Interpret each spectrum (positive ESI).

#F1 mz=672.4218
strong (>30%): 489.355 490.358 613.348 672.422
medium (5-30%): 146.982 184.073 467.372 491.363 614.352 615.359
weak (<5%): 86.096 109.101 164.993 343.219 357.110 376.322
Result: [M+Na]+ of PC 25:1;O, C33H64NO9P. Estimated probability 0.98. Retention time: 479 s.
Peak assignments: 672.422 = precursor; 613.348 = C30H55NaO9P+; 489.355 = C28H50NaO5+; 467.372 = C26H52NaO5+; 146.982 = C2H5NaO4P+

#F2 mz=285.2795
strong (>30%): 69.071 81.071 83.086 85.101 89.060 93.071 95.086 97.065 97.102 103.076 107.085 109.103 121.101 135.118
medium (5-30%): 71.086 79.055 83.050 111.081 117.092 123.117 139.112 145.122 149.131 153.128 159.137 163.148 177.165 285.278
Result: The ion is C18H37O2+. Class: Fatty Acyls. Estimated probability 1.00. Retention time: 569 s.
Peak assignments: 285.278 = precursor; 153.128 = C10H17O+; 145.122 = C8H17O2+; 139.112 = C9H15O+; 135.118 = C10H15+; 123.117 = C9H15+; 121.101 = C9H13+; 117.092 = C6H13O2+; 111.081 = C7H11O+; 107.085 = C8H11+; 103.076 = C5H11O2+; 97.102 = C7H13+; 97.065 = C6H9O+; 95.086 = C7H11+; 93.071 = C7H9+; 85.101 = C6H13+; 83.086 = C6H11+; 83.050 = C5H7O+; 81.071 = C6H9+; 79.055 = C6H7+; 71.086 = C5H11+; 69.071 = C5H9+

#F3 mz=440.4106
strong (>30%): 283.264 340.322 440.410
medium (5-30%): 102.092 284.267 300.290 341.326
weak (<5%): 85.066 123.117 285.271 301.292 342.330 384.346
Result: Ion C27H54NO3+, likely [M+H]+ of C27H53NO3; structure open. Estimated probability 0.94. Retention time: 466 s.
Peak assignments: 440.410 = precursor; 340.322 = C21H42NO2+; 300.290 = C18H38NO2+; 283.264 = C18H35O2+; 123.117 = C9H15+; 102.092 = C5H12NO+
Ranked candidates for C27H53NO3 [M+H]+: CCCCCCCCCCCCCCCC(=O)OCCN1C(C)(C)CC(O)CC1(C)C (in silico): 20%; none of these: 80%

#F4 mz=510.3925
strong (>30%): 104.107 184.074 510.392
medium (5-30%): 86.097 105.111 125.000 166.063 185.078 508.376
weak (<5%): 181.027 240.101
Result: LPC O-18:0, C26H56NO6P, [M+H]+ (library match). Compound class: ether lysophosphatidylcholine. Retention time: 465 s.
Peak assignments: 510.392 = precursor; 166.063 = C5H13NO3P+; 125.000 = C2H6O4P+; 104.107 = C5H14NO+; 86.097 = C5H12N+

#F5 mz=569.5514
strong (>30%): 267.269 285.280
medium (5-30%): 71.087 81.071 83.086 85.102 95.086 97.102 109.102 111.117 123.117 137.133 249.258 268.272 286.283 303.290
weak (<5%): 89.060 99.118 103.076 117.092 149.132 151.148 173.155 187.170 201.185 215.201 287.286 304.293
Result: The ion is C36H73O4+. Estimated probability 1.00. Retention time: 570 s.
Peak assignments: 303.290 = C18H39O3+; 285.280 = C18H37O2+; 267.269 = C18H35O+; 249.258 = C18H33+; 137.133 = C10H17+; 123.117 = C9H15+; 111.117 = C8H15+; 109.102 = C8H13+; 103.076 = C5H11O2+; 97.102 = C7H13+; 95.086 = C7H11+; 85.102 = C6H13+; 83.086 = C6H11+; 81.071 = C6H9+; 71.087 = C5H11+

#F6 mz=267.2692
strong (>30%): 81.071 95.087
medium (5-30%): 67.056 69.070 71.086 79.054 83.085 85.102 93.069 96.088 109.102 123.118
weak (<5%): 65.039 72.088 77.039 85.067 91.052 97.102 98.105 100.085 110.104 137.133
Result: The ion is C18H35O+. Estimated probability 1.00. Co-elutes with F5, which gives this ion as a fragment: possibly formed in the source. Retention time: 571 s.
Peak assignments: 123.118 = C9H15+; 109.102 = C8H13+; 95.087 = C7H11+; 85.102 = C6H13+; 83.085 = C6H11+; 81.071 = C6H9+; 79.054 = C6H7+; 71.086 = C5H11+; 69.070 = C5H9+

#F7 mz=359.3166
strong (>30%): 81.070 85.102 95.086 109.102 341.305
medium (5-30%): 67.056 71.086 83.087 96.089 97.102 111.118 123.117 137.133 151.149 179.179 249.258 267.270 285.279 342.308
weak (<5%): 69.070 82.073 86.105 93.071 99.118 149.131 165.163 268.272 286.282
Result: C21H42O4, seen as [M+H]+: MG 18:0. (monoacylglycerol). Retention time: 546 s.
Peak assignments: 341.305 = C21H41O3+; 285.279 = C18H37O2+; 267.270 = C18H35O+; 249.258 = C18H33+; 179.179 = C13H23+; 151.149 = C11H19+; 137.133 = C10H17+; 123.117 = C9H15+; 111.118 = C8H15+; 109.102 = C8H13+; 99.118 = C7H15+; 97.102 = C7H13+; 95.086 = C7H11+; 85.102 = C6H13+; 83.087 = C6H11+; 81.070 = C6H9+; 71.086 = C5H11+; 69.070 = C5H9+

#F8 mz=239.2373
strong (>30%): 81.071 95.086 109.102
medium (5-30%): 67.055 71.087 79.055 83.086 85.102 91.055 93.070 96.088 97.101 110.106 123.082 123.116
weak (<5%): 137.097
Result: The ion is C16H31O+. Class: Fatty Acyls. Estimated probability 1.00. Retention time: 533 s.
Peak assignments: 109.102 = C8H13+; 97.101 = C7H13+; 95.086 = C7H11+; 93.070 = C7H9+; 85.102 = C6H13+; 83.086 = C6H11+; 81.071 = C6H9+; 79.055 = C6H7+; 67.055 = C5H7+

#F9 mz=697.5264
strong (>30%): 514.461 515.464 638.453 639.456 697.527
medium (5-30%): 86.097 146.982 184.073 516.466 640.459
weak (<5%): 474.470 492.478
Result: [M+Na]+ of SM 32:1;O2, C37H75N2O6P. Estimated probability 0.96. Retention time: 578 s.
Peak assignments: 697.527 = precursor; 638.453 = C34H66NNaO6P+; 514.461 = C32H61NNaO2+; 146.982 = C2H5NaO4P+; 86.097 = C5H12N+

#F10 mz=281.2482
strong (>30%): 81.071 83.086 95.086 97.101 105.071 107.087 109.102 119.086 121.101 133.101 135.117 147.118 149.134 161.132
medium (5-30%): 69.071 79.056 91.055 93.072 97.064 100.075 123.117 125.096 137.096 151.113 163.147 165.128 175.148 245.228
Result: The ion is C18H33O2+. Class: Fatty Acyls. Estimated probability 1.00. Retention time: 515 s.
Peak assignments: 165.128 = C11H17O+; 151.113 = C10H15O+; 149.134 = C11H17+; 147.118 = C11H15+; 137.096 = C9H13O+; 135.117 = C10H15+; 133.101 = C10H13+; 125.096 = C8H13O+; 123.117 = C9H15+; 121.101 = C9H13+; 119.086 = C9H11+; 109.102 = C8H13+; 107.087 = C8H11+; 105.071 = C8H9+; 97.101 = C7H13+; 97.064 = C6H9O+; 95.086 = C7H11+; 91.055 = C7H7+; 83.086 = C6H11+; 81.071 = C6H9+

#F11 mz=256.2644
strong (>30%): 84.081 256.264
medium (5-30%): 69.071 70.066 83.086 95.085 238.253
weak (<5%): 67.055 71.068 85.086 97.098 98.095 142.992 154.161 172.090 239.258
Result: Ion C16H34NO+, likely [M+H]+ of C16H33NO; structure open. Estimated probability 0.97. Retention time: 555 s.
Peak assignments: 256.264 = precursor; 95.085 = C7H11+; 84.081 = C5H10N+; 83.086 = C6H11+; 70.066 = C4H8N+; 69.071 = C5H9+; 67.055 = C5H7+

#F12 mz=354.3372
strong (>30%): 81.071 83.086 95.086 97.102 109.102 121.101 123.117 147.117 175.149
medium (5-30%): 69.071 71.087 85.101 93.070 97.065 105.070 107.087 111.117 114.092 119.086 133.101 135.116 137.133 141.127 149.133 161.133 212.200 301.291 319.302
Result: Ion C22H44NO2+, likely [M+H]+ of C22H43NO2; structure open. Estimated probability 0.73. Retention time: 516 s.
Peak assignments: 319.302 = C22H39O+; 301.291 = C22H37+; 175.149 = C13H19+; 161.133 = C12H17+; 149.133 = C11H17+; 147.117 = C11H15+; 137.133 = C10H17+; 135.116 = C10H15+; 133.101 = C10H13+; 123.117 = C9H15+; 121.101 = C9H13+; 119.086 = C9H11+; 114.092 = C6H12NO+; 111.117 = C8H15+; 109.102 = C8H13+; 107.087 = C8H11+; 105.070 = C8H9+; 97.102 = C7H13+; 97.065 = C6H9O+; 95.086 = C7H11+; 93.070 = C7H9+; 85.101 = C6H13+; 83.086 = C6H11+; 81.071 = C6H9+; 69.071 = C5H9+

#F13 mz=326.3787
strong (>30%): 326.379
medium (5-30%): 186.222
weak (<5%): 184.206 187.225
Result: [M]+ of C22H48N: Didecyl-dimethylammonium, CCCCCCCCCC[N+](C)(C)CCCCCCCCCC, or an isomer much like it. Class: Organonitrogen compounds. Estimated probability 0.96. Retention time: 479 s.
Peak assignments: 326.379 = precursor; 186.222 = C12H28N+; 184.206 = C12H26N+
Ranked candidates for C22H48N [M]+: Didecyl-dimethylammonium, CCCCCCCCCC[N+](C)(C)CCCCCCCCCC: 96%; none of these: 4%

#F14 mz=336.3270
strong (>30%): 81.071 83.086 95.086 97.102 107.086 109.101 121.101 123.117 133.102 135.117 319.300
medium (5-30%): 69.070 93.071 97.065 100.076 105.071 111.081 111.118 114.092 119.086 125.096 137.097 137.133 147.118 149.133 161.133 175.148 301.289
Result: Ion C22H42NO+, likely [M+H]+ of C22H41NO; structure open. Estimated probability 0.95. Retention time: 556 s.
Peak assignments: 319.300 = C22H39O+; 301.289 = C22H37+; 175.148 = C13H19+; 161.133 = C12H17+; 149.133 = C11H17+; 147.118 = C11H15+; 137.133 = C10H17+; 137.097 = C9H13O+; 135.117 = C10H15+; 133.102 = C10H13+; 125.096 = C8H13O+; 123.117 = C9H15+; 121.101 = C9H13+; 119.086 = C9H11+; 114.092 = C6H12NO+; 111.118 = C8H15+; 111.081 = C7H11O+; 109.101 = C8H13+; 107.086 = C8H11+; 105.071 = C8H9+; 100.076 = C5H10NO+; 97.102 = C7H13+; 97.065 = C6H9O+; 95.086 = C7H11+; 93.071 = C7H9+; 83.086 = C6H11+; 81.071 = C6H9+; 69.070 = C5H9+

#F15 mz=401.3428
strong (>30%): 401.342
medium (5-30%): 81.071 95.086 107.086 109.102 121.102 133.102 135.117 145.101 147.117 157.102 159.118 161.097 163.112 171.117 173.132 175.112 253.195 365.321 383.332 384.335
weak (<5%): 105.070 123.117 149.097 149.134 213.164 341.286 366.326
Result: Ion C27H45O2+, likely [M+H]+ of C27H44O2; structure open. Class: Steroids and steroid derivatives. Estimated probability 0.96. Retention time: 566 s.
Peak assignments: 401.342 = precursor; 383.332 = C27H43O+; 365.321 = C27H41+; 341.286 = C24H37O+; 213.164 = C16H21+; 175.112 = C12H15O+; 173.132 = C13H17+; 171.117 = C13H15+; 163.112 = C11H15O+; 161.097 = C11H13O+; 159.118 = C12H15+; 157.102 = C12H13+; 149.134 = C11H17+; 149.097 = C10H13O+; 147.117 = C11H15+; 145.101 = C11H13+; 135.117 = C10H15+; 133.102 = C10H13+; 123.117 = C9H15+; 121.102 = C9H13+; 109.102 = C8H13+; 107.086 = C8H11+; 105.070 = C8H9+; 95.086 = C7H11+; 81.071 = C6H9+
Ranked candidates for C27H44O2 [M+H]+: 7-Oxocholesterol, CC(C)CCCC(C)C1CCC2C3C(=O)C=C4CC(O)CCC4(C)C3CCC12C: 23%; CC(C)CCCC(C)C1CCC2C3C(C=O)=C4CC(O)CCC4(C)C3CCC12C: 5%; alfacalcidol, C=C1C(=CC=C2CCCC3(C)C2CCC3C(C)CCCC(C)C)CC(O)CC1O: 5%; CC(C)CCCC(C)C1CCC2C3C(=O)C=C4CCCC(O)C4(C)C3CCC12C: 4%; none of these: 63%

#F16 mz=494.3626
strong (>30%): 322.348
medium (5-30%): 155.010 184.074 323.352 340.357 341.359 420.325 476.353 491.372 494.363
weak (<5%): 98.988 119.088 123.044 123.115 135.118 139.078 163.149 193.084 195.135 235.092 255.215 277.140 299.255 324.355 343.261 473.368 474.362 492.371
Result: [M+H]+ of LPE O-20:1, C25H52NO6P. Estimated probability 0.94. Retention time: 502 s.
Peak assignments: 494.363 = precursor; 476.353 = C25H51NO5P+; 420.325 = C22H47NO4P+; 322.348 = C22H44N+; 135.118 = C10H15+

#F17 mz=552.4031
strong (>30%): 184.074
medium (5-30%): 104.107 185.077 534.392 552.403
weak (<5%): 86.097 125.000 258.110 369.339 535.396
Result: Level 3: LPC 20:0 | C28H58NO7P | [M+H]+. Retention time: 493 s.
Peak assignments: 552.403 = precursor; 534.392 = C28H57NO6P+; 125.000 = C2H6O4P+; 104.107 = C5H14NO+

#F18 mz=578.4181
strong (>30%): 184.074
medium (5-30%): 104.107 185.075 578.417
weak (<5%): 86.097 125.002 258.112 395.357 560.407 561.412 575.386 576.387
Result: [M+H]+ of LPC 22:1, C30H60NO7P (rule-based lipid annotation). Retention time: 500 s.
Peak assignments: 578.417 = precursor; 104.107 = C5H14NO+

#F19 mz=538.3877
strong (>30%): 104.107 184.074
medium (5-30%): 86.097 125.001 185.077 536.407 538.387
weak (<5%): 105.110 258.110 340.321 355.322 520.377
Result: Fragments are those of a lysophosphatidylcholine. Mass fits LPC 19:0, C27H56NO7P, as [M+H]+. Retention time: 474 s.
Peak assignments: 538.387 = precursor; 520.377 = C27H55NO6P+; 125.001 = C2H6O4P+; 104.107 = C5H14NO+; 86.097 = C5H12N+

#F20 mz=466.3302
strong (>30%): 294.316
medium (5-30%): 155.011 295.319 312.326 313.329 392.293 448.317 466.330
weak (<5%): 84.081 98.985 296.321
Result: Ion C23H49NO6P+, likely [M+H]+ of C23H48NO6P; structure open. Class: Glycerophospholipids. Estimated probability 0.98. Retention time: 464 s.
Peak assignments: 466.330 = precursor; 392.293 = C20H43NO4P+; 294.316 = C20H40N+; 155.011 = C3H8O5P+
Ranked candidates for C23H48NO6P [M+H]+: CCCCCCCCC=CCCCCCCCCNCCOP(=O)(O)OCC(O)CO (in silico): 9%; none of these: 91%

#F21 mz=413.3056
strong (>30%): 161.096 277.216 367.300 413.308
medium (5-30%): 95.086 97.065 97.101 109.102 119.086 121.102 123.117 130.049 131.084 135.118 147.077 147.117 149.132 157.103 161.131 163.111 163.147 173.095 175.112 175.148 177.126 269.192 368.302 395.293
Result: The ion is C27H41O3+. Class: Steroids and steroid derivatives. Estimated probability 1.00. Retention time: 482 s.
Peak assignments: 413.308 = precursor; 367.300 = C26H39O+; 277.216 = C18H29O2+; 175.148 = C13H19+; 175.112 = C12H15O+; 161.096 = C11H13O+; 157.103 = C12H13+; 147.117 = C11H15+; 135.118 = C10H15+; 123.117 = C9H15+; 121.102 = C9H13+; 119.086 = C9H11+; 109.102 = C8H13+; 97.065 = C6H9O+; 95.086 = C7H11+
Ranked candidates: CC(CCCC(C)C1CCC2C3C=CC4=CC(=O)CCC4(C)C3CCC12C)C(=O)O as [M+H]+ (in silico): 13%; 3beta-hydroxycholest-5-en-7-one-26-oate, CC(CCCC(C)C1CCC2C3C(=O)C=C4CC(O)CCC4(C)C3CCC12C)C(=O)O as [M+H-H2O]+: 12%; none of these: 75%

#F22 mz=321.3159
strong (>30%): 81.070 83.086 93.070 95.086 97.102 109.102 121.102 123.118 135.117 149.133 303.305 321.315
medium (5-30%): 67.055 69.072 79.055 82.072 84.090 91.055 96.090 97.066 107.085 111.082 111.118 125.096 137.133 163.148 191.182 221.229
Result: The ion is C22H41O+. Estimated probability 1.00. Retention time: 582 s.
Peak assignments: 321.315 = precursor; 303.305 = C22H39+; 163.148 = C12H19+; 149.133 = C11H17+; 137.133 = C10H17+; 135.117 = C10H15+; 125.096 = C8H13O+; 123.118 = C9H15+; 121.102 = C9H13+; 111.118 = C8H15+; 109.102 = C8H13+; 107.085 = C8H11+; 97.102 = C7H13+; 97.066 = C6H9O+; 95.086 = C7H11+; 93.070 = C7H9+; 91.055 = C7H7+; 83.086 = C6H11+; 81.070 = C6H9+; 79.055 = C6H7+; 67.055 = C5H7+

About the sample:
Organism: Homo sapiens
MS platform: maXis
Preparation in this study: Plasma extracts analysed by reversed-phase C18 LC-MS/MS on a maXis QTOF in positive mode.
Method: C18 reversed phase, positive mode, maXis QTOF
Material: blood plasma
Data set: ONR - Human-Plasma - QTOF
Keywords: human, plasma
MassIVE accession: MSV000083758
